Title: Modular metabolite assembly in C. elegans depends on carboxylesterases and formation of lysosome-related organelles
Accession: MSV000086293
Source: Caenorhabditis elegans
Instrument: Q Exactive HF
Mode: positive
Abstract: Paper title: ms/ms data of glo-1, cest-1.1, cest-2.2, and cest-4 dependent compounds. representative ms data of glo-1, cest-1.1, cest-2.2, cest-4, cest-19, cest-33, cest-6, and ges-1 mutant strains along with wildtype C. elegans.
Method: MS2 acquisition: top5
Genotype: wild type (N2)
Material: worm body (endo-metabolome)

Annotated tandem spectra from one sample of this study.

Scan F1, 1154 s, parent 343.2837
135.117   100 C10H15+ | 121.101   94 C9H13+ | 95.086   78 C7H11+ | 233.226   71 C17H29+ loss of C3H10O4 | 69.071   67 C5H9+ | 81.070   60 C6H9+ |
83.086   59 C6H11+ | 97.102   58 C7H13+ | 149.132   50 C11H17+ loss of C9H22O4 | 57.071   41 C4H9+ | 109.102   37 C8H13+ | 107.086   36 C8H11+ |
251.237   34 | 67.055   31 C5H7+ | 163.148   29 C12H19+ loss of C8H20O4 | 71.086   28 C5H11+ | 111.117   22 C8H15+ | 97.065   22 C6H9O+
Interpretation: [M+H]+ of MG 17:1, C20H38O4. (p = 0.93)

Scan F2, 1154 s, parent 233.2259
233.226   100 precursor | 121.101   92 C9H13+ loss of C8H16 | 135.117   83 C10H15+ loss of C7H14 | 149.133   48 C11H17+ loss of C6H12 | 95.086   41 C7H11+ loss of C10H18 | 107.086   39 C8H11+ loss of C9H18 |
81.070   37 C6H9+ loss of C11H20 | 93.070   29 C7H9+ loss of C10H20 | 67.055   26 C5H7+ loss of C12H22 | 163.148   25 C12H19+ loss of C5H10 | 109.102   19 C8H13+ loss of C9H16 | 177.164   14 C13H21+ loss of C4H8 |
79.055   13 C6H7+ loss of C11H22 | 123.117   12 C9H15+ loss of C8H14 | 69.071   11 C5H9+ loss of C12H20 | 83.086   11 C6H11+ loss of C11H18 | 137.133   9 C10H17+ loss of C7H12 | 151.148   9 C11H19+ loss of C6H10
Interpretation: Composition C17H29+; not identified further. (p = 1.00) Possibly an in-source product of F1.

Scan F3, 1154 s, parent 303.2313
303.232   100 precursor | 95.086   38 C7H11+ | 191.143   17 C13H19O+ loss of C7H12O | 93.070   13 C7H9+ | 131.085   12 C10H11+ loss of C10H20O2 | 257.226   9 |
69.070   9 C5H9+ | 92.030   9 | 105.070   8 C8H9+ loss of C12H22O2 | 173.133   7 C13H17+ loss of C7H14O2 | 145.101   6 C11H13+ loss of C9H18O2 | 147.117   6 C11H15+ loss of C9H16O2 |
107.086   6 C8H11+ loss of C12H20O2 | 91.055   6 C7H7+ | 81.071   6 C6H9+ | 55.055   6 C4H7+ | 201.163   6 | 293.995   5
Interpretation: Composition C20H31O2+; not identified further. (p = 1.00)

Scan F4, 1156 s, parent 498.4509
102.055   100 C4H8NO2+ | 74.061   41 C3H8NO+ | 56.050   22 C3H6N+ | 184.073   8 | 346.318   4 | 51.033   4 |
253.917   3 | 83.898   3
Interpretation: Composition C30H60NO4+; not identified further. (p = 0.98)

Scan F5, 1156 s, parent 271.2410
271.242   100 precursor | 189.164   21 C14H21+ loss of C6H10 | 173.133   20 C13H17+ loss of C7H14 | 187.148   17 C14H19+ loss of C6H12 | 175.148   17 C13H19+ loss of C7H12 | 145.102   15 C11H13+ loss of C9H18 |
81.071   14 C6H9+ loss of C14H22 | 95.086   14 C7H11+ loss of C13H20 | 121.101   14 C9H13+ loss of C11H18 | 201.164   13 C15H21+ loss of C5H10 | 131.085   13 C10H11+ loss of C10H20 | 159.117   12 C12H15+ loss of C8H16 |
119.086   11 C9H11+ loss of C11H20 | 133.101   9 C10H13+ loss of C10H18 | 149.133   9 C11H17+ loss of C9H14 | 61.029   8 | 75.045   7 | 105.071   7 C8H9+ loss of C12H22
Interpretation: Composition C20H31+; not identified further. (p = 1.00)

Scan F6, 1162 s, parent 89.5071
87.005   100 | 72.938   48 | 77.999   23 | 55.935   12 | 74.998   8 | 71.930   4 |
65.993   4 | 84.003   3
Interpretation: Unknown.

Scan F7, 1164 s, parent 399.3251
95.086   100 C7H11+ | 381.315   87 | 399.325   87 precursor | 109.102   58 C8H13+ | 81.070   56 C6H9+ | 191.107   50 C12H15O2+ |
133.101   50 C10H13+ | 157.101   48 C12H13+ | 145.101   46 C11H13+ | 147.117   45 C11H15+ | 83.086   44 C6H11+ | 363.306   41 C27H39+ loss of 2 H2O |
69.070   41 C5H9+ | 159.117   38 C12H15+ | 123.117   36 C9H15+ | 71.086   36 C5H11+ | 121.102   35 C9H13+ | 107.086   35 C8H11+
Interpretation: Composition C27H43O2+; not identified further. (p = 0.99).
Ranked candidates: CC(C)CCCC(C)C1CCC2C3C(O)C(=O)C4(O)CC(O)CCC4(C)C3CCC12C as [M+H-2H2O]+ (in silico) 8%; CC(C)CCCC(C)C1CCC2C3CC(=O)C4(O)CC(O)C(O)CC4(C)C3CCC12C as [M+H-2H2O]+ 5%; 1alpha,25-Dihydroxy-previtamin D3, CC1=C(C=CC2=CCCC3(C)C2CCC3C(C)CCCC(C)(C)O)CC(O)CC1O as [M+H-H2O]+ 3%; other 84%

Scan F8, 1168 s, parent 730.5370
184.073   100 C5H15NO4P+ | 339.289   51 C21H39O3+ | 95.086   11 C7H11+ | 392.292   10 C24H40O4+• | 294.316   9 C20H40N+ | 69.071   9 C5H9+ |
83.086   8 C6H11+ | 97.102   8 C7H13+ | 81.070   8 C6H9+ | 57.071   6 C4H9+ | 86.097   6 C5H12N+ | 121.101   6 C9H13+ |
109.101   6 C8H13+ | 135.117   6 C10H15+ | 67.055   4 C5H7+ | 71.086   4 C5H11+ | 57.034   3
Interpretation: Level 3: PC 32:2 | C40H76NO8P | [M+H]+.
